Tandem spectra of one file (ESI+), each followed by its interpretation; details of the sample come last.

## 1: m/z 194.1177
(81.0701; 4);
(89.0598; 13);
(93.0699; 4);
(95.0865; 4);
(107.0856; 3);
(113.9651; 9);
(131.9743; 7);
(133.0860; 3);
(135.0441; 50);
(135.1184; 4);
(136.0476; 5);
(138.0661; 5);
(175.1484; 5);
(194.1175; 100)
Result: Peaks explained: 135.0441 C8H7O2+, 107.0856 C8H11+, 95.0865 C7H11+, 93.0699 C7H9+, 81.0701 C6H9+. Ion formula C11H16NO2+; adduct and structure open. Estimated probability 0.99. Retention time: 274 s.

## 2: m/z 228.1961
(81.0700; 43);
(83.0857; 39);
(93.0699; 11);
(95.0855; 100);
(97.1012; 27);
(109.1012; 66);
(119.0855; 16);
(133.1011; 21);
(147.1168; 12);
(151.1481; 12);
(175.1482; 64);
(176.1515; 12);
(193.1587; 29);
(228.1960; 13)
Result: Main product ions: 109.1012 C8H13+, 95.0855 C7H11+. Ion formula C13H26NO2+; adduct and structure open. Likely class: Fatty Acyls. Estimated probability 1.00. Retention time: 275 s.

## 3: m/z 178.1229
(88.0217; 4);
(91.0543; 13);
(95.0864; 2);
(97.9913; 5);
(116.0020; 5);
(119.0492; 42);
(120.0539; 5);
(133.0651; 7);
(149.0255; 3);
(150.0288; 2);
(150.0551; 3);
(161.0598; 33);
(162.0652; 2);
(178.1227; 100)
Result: Peaks explained: 133.0651 C9H9O+, 119.0492 C8H7O+, 95.0864 C7H11+, 91.0543 C7H7+. Ion formula C11H16NO+; adduct and structure open. Estimated probability 1.00. Retention time: 276 s.

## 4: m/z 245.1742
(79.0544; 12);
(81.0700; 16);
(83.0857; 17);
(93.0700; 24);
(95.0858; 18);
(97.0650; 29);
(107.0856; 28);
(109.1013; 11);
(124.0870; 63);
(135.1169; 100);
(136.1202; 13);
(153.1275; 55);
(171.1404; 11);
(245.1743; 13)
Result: Assigned ions: 153.1275 C10H17O+, 97.0650 C6H9O+. C13H25O4+; most likely C13H24O4 as [M+H]+. No structure assigned. Estimated probability 0.93. Retention time: 279 s.

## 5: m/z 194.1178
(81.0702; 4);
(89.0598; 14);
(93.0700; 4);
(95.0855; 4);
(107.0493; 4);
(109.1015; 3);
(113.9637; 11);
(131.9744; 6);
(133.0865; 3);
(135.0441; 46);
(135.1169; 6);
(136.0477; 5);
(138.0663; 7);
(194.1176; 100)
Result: Peaks explained: 135.0441 C8H7O2+, 95.0855 C7H11+, 93.0700 C7H9+. Ion formula C11H16NO2+; adduct and structure open. Estimated probability 0.99. Retention time: 280 s.

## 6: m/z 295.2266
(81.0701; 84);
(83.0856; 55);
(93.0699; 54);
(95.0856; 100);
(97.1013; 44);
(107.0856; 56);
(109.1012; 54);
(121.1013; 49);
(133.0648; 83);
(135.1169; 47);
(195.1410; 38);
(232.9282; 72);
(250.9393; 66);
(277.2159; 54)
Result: Fragment formulas: 133.0648 C9H9O+, 95.0856 C7H11+, 81.0701 C6H9+. Ion formula C18H31O3+; adduct and structure open. Estimated probability 0.98. Retention time: 280 s.

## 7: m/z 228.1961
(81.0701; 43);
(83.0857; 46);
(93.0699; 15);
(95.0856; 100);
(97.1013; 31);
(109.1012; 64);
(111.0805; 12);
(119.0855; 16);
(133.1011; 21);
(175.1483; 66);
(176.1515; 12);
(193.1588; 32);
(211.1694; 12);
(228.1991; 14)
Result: Fragment formulas: 175.1483 C13H19+, 109.1012 C8H13+, 95.0856 C7H11+, 83.0857 C6H11+. Ion formula C13H26NO2+; adduct and structure open. Likely class: Fatty Acyls. Estimated probability 1.00. Retention time: 281 s.

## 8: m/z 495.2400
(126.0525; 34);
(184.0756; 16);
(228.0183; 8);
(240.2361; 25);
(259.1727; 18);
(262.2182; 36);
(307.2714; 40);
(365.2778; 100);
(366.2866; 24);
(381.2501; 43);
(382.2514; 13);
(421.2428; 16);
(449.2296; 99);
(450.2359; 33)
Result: Unassigned. Retention time: 282 s.

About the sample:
The study covers: Homo sapiens, Propionibacterium acnes
Mass spectrometer: Q Exactive
Preparation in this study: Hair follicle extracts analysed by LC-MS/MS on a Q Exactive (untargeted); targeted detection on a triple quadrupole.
Material: hair follicle extract
Title: hair follicles propimycin detection
